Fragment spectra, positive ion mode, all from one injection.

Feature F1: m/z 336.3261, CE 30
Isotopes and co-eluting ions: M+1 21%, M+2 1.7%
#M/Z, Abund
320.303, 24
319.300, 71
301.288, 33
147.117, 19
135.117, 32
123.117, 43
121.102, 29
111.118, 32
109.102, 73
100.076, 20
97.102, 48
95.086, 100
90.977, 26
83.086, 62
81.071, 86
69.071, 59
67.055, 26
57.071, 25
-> Ion C22H42NO+, likely [M+H]+ of C22H41NO; structure open. Eluted at 1386 s.
Assigned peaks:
  57.071 C4H9+
  67.055 C5H7+
  69.071 C5H9+
  81.071 C6H9+
  83.086 C6H11+
  95.086 C7H11+
  97.102 C7H13+
  100.076 C5H10NO+
  109.102 C8H13+
  111.118 C8H15+
  121.102 C9H13+
  123.117 C9H15+
  135.117 C10H15+
  147.117 C11H15+
  319.300 C22H39O+ (loss of NH3)

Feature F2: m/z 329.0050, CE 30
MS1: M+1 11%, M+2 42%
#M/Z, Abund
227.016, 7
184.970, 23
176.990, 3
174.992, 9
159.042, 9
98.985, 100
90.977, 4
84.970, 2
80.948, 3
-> Unknown. Eluted at 1526 s.

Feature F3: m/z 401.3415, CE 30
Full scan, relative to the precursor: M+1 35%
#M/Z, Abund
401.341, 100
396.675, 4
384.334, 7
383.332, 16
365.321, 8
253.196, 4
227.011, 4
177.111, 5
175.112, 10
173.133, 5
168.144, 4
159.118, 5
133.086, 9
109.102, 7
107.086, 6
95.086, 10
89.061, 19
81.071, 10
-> The ion is C27H45O2+. Eluted at 1357 s.
Assigned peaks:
  81.071 C6H9+
  95.086 C7H11+
  107.086 C8H11+
  109.102 C8H13+
  159.118 C12H15+
  173.133 C13H17+
  175.112 C12H15O+
  365.321 C27H41+ (loss of 2 H2O)
  383.332 C27H43O+ (loss of H2O)
  401.341 C27H45O2+ precursor
Possible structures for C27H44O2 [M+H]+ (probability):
  alfacalcidol, C=C1C(=CC=C2CCCC3(C)C2CCC3C(C)CCCC(C)C)CC(O)CC1O (0.16)
  cholesta-5,7-dien-3beta,25-diol, CC(CCCC(C)(C)O)C1CCC2C3=CC=C4CC(O)CCC4(C)C3CCC21C (0.09)
  cholesta-5,7-dien-3beta,24S-diol, CC(C)C(O)CCC(C)C1CCC2C3=CC=C4CC(O)CCC4(C)C3CCC21C (0.08)
  Colestolone, CC(C)CCCC(C)C1CC(=O)C2=C3CCC4CC(O)CCC4(C)C3CCC21C (0.05)
  CC(C)CCCC(C)C1CCC2C3C(C=O)=C4CC(O)CCC4(C)C3CCC12C (0.05)
  not listed (0.57)

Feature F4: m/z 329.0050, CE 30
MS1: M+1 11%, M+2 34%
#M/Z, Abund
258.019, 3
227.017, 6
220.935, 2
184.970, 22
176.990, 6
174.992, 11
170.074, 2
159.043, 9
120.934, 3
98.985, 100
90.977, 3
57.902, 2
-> Unknown. Eluted at 1560 s.

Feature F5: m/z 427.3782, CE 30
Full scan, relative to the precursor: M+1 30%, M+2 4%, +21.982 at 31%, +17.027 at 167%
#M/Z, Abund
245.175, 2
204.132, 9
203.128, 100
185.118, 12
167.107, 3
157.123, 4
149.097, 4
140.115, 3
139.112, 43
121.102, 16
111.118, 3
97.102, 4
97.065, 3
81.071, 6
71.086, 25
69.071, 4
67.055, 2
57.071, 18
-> Ion C26H51O4+, likely [M+H]+ of C26H50O4; structure open. Eluted at 1747 s.
Assigned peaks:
  57.071 C4H9+
  71.086 C5H11+
  81.071 C6H9+
  121.102 C9H13+
  139.112 C9H15O+
  185.118 C10H17O3+
  203.128 C10H19O4+
Possible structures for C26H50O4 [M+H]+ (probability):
  bis (2ethylhexyl) sebacate, CCCCC(CC)COC(=O)CCCCCCCCC(=O)OCC(CC)CCCC (0.11)
  Dioctyl sebacate, CCCCCCCCOC(=O)CCCCCCCCC(=O)OCCCCCCCC (0.08)
  not listed (0.81)

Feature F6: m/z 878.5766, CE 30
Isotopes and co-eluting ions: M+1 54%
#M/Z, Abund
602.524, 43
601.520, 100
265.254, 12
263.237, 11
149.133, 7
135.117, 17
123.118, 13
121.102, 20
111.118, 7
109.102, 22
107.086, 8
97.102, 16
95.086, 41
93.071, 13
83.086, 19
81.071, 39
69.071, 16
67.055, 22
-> [M+NH4]+ of PI 36:3, C45H81O13P (rule-based lipid annotation). Only the total of carbons and double bonds is known. Eluted at 1873 s.
Assigned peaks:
  67.055 C5H7+
  69.071 C5H9+
  81.071 C6H9+
  83.086 C6H11+
  93.071 C7H9+
  95.086 C7H11+
  97.102 C7H13+
  107.086 C8H11+
  109.102 C8H13+
  111.118 C8H15+
  121.102 C9H13+
  123.118 C9H15+
  135.117 C10H15+
  149.133 C11H17+
  263.237 C18H31O+
  265.254 C18H33O+
  601.520 C39H69O4+

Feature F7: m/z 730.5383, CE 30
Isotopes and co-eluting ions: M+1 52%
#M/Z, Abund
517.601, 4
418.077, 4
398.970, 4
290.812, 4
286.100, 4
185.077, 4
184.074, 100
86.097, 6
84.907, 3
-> Fragments are those of a phosphatidylcholine. Mass fits PC 32:2, C40H76NO8P, as [M+H]+. Sum composition; the individual chains are not resolved. Eluted at 1856 s.
Assigned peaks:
  86.097 C5H12N+
  184.074 C5H15NO4P+

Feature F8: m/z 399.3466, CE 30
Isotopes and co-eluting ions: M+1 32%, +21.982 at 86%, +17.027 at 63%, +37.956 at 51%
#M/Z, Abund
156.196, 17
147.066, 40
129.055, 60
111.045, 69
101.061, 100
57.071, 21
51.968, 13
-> Ion C24H47O4+, likely [M+H]+ of C24H46O4; structure open. Eluted at 1707 s.
Assigned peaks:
  57.071 C4H9+
  101.061 C5H9O2+
  111.045 C6H7O2+
  129.055 C6H9O3+
  147.066 C6H11O4+
Possible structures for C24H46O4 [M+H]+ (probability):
  bis(7-methyloctyl) hexanedioate, CC(C)CCCCCCOC(=O)CCCCC(=O)OCCCCCCC(C)C (0.20)
  dinonyl hexanedioate, CCCCCCCCCOC(=O)CCCCC(=O)OCCCCCCCCC (0.04)
  not listed (0.76)

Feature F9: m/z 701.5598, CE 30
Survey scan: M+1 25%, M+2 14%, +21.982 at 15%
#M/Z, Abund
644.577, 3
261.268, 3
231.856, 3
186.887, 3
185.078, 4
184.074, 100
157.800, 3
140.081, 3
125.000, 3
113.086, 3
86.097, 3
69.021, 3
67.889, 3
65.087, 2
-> Lipid: SM 34:2;O2 (C39H77N2O6P, [M+H]+). Eluted at 1873 s.
Assigned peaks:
  184.074 C5H15NO4P+

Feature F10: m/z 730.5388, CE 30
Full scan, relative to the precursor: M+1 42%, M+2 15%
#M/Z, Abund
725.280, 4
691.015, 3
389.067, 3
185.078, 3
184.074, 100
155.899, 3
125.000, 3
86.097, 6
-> phosphatidylcholine; PC 32:2; C40H76NO8P; [M+H]+. Sum composition; the individual chains are not resolved. Eluted at 1834 s.
Assigned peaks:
  86.097 C5H12N+
  184.074 C5H15NO4P+

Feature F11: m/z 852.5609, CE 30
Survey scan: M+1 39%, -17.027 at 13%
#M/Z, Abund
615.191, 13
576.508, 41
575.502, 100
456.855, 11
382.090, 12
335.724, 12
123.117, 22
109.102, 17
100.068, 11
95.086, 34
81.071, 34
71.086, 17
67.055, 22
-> Fragments are those of a phosphatidylinositol. Mass fits PI 34:2, C43H79O13P, as [M+NH4]+. Eluted at 1851 s.
Assigned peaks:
  67.055 C5H7+
  71.086 C5H11+
  81.071 C6H9+
  95.086 C7H11+
  109.102 C8H13+
  123.117 C9H15+
  382.090 C13H21NO10P+

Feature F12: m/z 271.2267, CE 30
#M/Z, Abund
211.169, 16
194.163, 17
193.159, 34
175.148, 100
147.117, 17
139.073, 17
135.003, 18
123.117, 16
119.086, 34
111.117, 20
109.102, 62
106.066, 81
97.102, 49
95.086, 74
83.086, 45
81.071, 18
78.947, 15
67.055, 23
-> The ion is C16H31O3+. Eluted at 1248 s.
Assigned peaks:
  67.055 C5H7+
  81.071 C6H9+
  83.086 C6H11+
  95.086 C7H11+
  97.102 C7H13+
  109.102 C8H13+
  111.117 C8H15+
  119.086 C9H11+
  123.117 C9H15+
  147.117 C11H15+
  175.148 C13H19+ (loss of C3H12O3)
  193.159 C13H21O+ (loss of C3H10O2)

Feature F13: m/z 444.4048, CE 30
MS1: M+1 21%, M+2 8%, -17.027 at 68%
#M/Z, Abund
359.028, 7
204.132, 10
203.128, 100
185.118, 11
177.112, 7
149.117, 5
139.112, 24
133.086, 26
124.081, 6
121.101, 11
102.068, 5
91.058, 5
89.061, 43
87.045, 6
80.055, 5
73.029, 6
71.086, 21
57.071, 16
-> Ion C26H54NO4+, likely [M+NH4]+ of C26H50O4; structure open. Eluted at 1847 s.
Assigned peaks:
  57.071 C4H9+
  71.086 C5H11+
  73.029 C3H5O2+
  87.045 C4H7O2+
  121.101 C9H13+
  139.112 C9H15O+
  149.117 C7H17O3+
  185.118 C10H17O3+
  203.128 C10H19O4+
Possible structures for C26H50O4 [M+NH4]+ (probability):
  Dioctyl sebacate, CCCCCCCCOC(=O)CCCCCCCCC(=O)OCCCCCCCC (0.25)
  bis (2ethylhexyl) sebacate, CCCCC(CC)COC(=O)CCCCCCCCC(=O)OCC(CC)CCCC (0.11)
  bis(6-methylheptyl) decanedioate, CC(C)CCCCCOC(=O)CCCCCCCCC(=O)OCCCCCC(C)C (0.07)
  not listed (0.57)

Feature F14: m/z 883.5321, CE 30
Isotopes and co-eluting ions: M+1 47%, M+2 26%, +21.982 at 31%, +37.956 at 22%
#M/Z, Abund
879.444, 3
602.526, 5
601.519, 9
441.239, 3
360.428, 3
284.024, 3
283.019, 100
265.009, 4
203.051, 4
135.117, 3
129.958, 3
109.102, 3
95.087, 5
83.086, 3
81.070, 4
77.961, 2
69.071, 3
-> Ion C45H81NaO13P+, likely [M+Na]+ of C45H81O13P; structure open. Likely class: Glycerophospholipids. Eluted at 1873 s.
Assigned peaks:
  81.070 C6H9+
  95.087 C7H11+
  283.019 C6H13NaO9P+

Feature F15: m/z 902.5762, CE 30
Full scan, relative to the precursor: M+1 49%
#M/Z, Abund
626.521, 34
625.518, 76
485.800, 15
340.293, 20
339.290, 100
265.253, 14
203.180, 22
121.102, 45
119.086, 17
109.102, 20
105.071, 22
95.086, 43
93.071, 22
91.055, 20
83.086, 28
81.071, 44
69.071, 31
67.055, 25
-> The ion is C47H85NO13P+. Likely class: Glycerophospholipids. Eluted at 1864 s.
Assigned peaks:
  67.055 C5H7+
  69.071 C5H9+
  81.071 C6H9+
  83.086 C6H11+
  91.055 C7H7+
  93.071 C7H9+
  95.086 C7H11+
  105.071 C8H9+
  109.102 C8H13+
  119.086 C9H11+
  121.102 C9H13+
  203.180 C15H23+
  265.253 C18H33O+
  339.290 C21H39O3+
  625.518 C34H74O7P+

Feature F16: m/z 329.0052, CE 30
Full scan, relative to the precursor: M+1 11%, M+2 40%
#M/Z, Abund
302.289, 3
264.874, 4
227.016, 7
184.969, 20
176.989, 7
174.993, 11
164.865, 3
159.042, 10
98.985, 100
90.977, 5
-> Unassigned. Eluted at 1509 s.

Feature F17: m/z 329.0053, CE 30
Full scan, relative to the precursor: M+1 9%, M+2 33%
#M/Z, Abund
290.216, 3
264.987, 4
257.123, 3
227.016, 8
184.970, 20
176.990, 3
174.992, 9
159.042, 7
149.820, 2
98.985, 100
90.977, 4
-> No confident match or formula. Eluted at 1365 s.

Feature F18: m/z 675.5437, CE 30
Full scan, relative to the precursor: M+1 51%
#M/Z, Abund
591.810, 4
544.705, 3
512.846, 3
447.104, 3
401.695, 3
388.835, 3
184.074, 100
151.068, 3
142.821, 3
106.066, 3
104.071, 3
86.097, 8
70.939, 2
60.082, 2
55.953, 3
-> Fragments are those of a sphingomyelin. Mass fits SM 32:1;O2, C37H75N2O6P, as [M+H]+. Eluted at 1766 s.
Assigned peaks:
  86.097 C5H12N+
  184.074 C5H15NO4P+

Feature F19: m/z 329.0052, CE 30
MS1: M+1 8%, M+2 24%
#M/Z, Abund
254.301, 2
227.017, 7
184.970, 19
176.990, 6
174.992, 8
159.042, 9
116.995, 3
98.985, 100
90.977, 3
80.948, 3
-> Unknown. Eluted at 1712 s.

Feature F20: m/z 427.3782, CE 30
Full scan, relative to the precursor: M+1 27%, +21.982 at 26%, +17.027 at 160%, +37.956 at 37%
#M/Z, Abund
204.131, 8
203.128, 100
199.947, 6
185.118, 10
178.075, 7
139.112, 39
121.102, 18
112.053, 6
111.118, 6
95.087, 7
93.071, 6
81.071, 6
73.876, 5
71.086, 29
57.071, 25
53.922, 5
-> Ion C26H51O4+, likely [M+H]+ of C26H50O4; structure open. Eluted at 1815 s.
Assigned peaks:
  57.071 C4H9+
  71.086 C5H11+
  81.071 C6H9+
  93.071 C7H9+
  95.087 C7H11+
  111.118 C8H15+
  121.102 C9H13+
  139.112 C9H15O+
  185.118 C10H17O3+
  203.128 C10H19O4+
Possible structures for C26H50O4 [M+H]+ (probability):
  bis (2ethylhexyl) sebacate, CCCCC(CC)COC(=O)CCCCCCCCC(=O)OCC(CC)CCCC (0.11)
  Dioctyl sebacate, CCCCCCCCOC(=O)CCCCCCCCC(=O)OCCCCCCCC (0.08)
  not listed (0.81)

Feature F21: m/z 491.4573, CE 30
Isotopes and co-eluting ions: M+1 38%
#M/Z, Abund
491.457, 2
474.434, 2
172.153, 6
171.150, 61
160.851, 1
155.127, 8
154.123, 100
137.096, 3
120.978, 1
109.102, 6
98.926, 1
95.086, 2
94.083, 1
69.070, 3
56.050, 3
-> The ion is C31H59N2O2+. Eluted at 1473 s.
Assigned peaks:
  109.102 C8H13+
  154.123 C9H16NO+
  171.150 C9H19N2O+
  491.457 C31H59N2O2+ precursor

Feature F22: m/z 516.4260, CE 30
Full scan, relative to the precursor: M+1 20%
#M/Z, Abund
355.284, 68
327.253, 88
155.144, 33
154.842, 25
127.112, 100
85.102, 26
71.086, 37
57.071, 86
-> Ion C29H58NO6+, likely [M+NH4]+ of C29H54O6; structure open. Eluted at 1820 s.
Assigned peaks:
  57.071 C4H9+
  71.086 C5H11+
  85.102 C6H13+
  127.112 C8H15O+
  155.144 C10H19O+
  327.253 C19H35O4+

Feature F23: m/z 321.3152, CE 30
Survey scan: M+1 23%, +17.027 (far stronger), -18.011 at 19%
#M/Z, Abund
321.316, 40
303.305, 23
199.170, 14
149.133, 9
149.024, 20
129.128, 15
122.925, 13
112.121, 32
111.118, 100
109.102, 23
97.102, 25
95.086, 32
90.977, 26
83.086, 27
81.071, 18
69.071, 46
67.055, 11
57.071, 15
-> The ion is C22H41O+. May be an in-source fragment. Eluted at 1553 s.
Assigned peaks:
  57.071 C4H9+
  67.055 C5H7+
  69.071 C5H9+
  81.071 C6H9+
  83.086 C6H11+
  95.086 C7H11+
  97.102 C7H13+
  109.102 C8H13+
  111.118 C8H15+
  129.128 C8H17O+
  149.133 C11H17+
  303.305 C22H39+ (loss of H2O)
  321.316 C22H41O+ precursor

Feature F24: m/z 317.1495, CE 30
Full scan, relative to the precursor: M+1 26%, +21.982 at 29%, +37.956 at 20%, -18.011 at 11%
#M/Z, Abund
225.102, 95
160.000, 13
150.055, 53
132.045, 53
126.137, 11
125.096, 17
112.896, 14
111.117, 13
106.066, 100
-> Ion C17H21N2O4+, likely [M+H]+ of C17H20N2O4; structure open. Eluted at 1652 s.
Assigned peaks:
  106.066 C7H8N+
  111.117 C8H15+
  125.096 C8H13O+
  132.045 C8H6NO+
  150.055 C8H8NO2+
  225.102 C14H13N2O+ (loss of C3H8O3)
Possible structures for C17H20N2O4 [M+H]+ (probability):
  Nc1ccc(Cc2ccc(NC(=O)OCC(O)CO)cc2)cc1 (in silico) (0.18)
  not listed (0.82)

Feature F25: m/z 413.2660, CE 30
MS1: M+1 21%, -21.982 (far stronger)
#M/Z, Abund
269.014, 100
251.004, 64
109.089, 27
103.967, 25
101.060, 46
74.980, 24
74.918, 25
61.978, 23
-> No confident match or formula. Eluted at 1765 s.

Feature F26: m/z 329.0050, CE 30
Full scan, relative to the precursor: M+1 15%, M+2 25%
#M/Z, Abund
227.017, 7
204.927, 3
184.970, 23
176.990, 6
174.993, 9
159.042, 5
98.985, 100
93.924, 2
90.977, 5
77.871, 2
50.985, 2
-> Unassigned. Eluted at 1598 s.

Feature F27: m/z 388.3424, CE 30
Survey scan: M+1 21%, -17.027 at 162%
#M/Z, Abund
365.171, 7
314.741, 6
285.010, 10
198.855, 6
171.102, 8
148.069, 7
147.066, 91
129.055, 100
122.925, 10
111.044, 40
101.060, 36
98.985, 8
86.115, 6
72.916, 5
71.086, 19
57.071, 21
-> C22H42O4, seen as [M+NH4]+; assigned to Di(2-ethylhexyl) adipate, CCCCC(CC)COC(=O)CCCCC(=O)OCC(CC)CCCC. Eluted at 1392 s.
Assigned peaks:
  57.071 C4H9+ (piece *CCCC)
  71.086 C5H11+
  101.060 C5H9O2+
  111.044 C6H7O2+
  129.055 C6H9O3+
  147.066 C6H11O4+
  171.102 C9H15O3+
Possible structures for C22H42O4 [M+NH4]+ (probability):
  Di(2-ethylhexyl) adipate, CCCCC(CC)COC(=O)CCCCC(=O)OCC(CC)CCCC (0.91)
  not listed (0.09)

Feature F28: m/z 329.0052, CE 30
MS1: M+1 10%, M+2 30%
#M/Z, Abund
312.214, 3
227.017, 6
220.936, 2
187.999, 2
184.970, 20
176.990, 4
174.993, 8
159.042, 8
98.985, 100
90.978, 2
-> No confident match or formula. Eluted at 1473 s.

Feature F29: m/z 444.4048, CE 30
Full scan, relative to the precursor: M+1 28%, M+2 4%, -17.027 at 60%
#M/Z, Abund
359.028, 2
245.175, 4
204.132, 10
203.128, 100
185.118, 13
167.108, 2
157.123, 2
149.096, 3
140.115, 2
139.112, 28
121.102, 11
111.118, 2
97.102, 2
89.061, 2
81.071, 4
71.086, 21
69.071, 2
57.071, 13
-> Ion C26H54NO4+, likely [M+NH4]+ of C26H50O4; structure open. Eluted at 1746 s.
Assigned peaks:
  57.071 C4H9+
  71.086 C5H11+
  121.102 C9H13+
  139.112 C9H15O+
  185.118 C10H17O3+
  203.128 C10H19O4+
Possible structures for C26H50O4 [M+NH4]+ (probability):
  bis (2ethylhexyl) sebacate, CCCCC(CC)COC(=O)CCCCCCCCC(=O)OCC(CC)CCCC (0.22)
  Dioctyl sebacate, CCCCCCCCOC(=O)CCCCCCCCC(=O)OCCCCCCCC (0.08)
  not listed (0.70)

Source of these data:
Organism listed for the study: Reticulitermes speratus
Mass spectrometer: Q Exactive
Sample metadata: organism: Reticulitermes speratus; tissue: Primary king midgut content; sex: male; isolate: PKMC_MT548
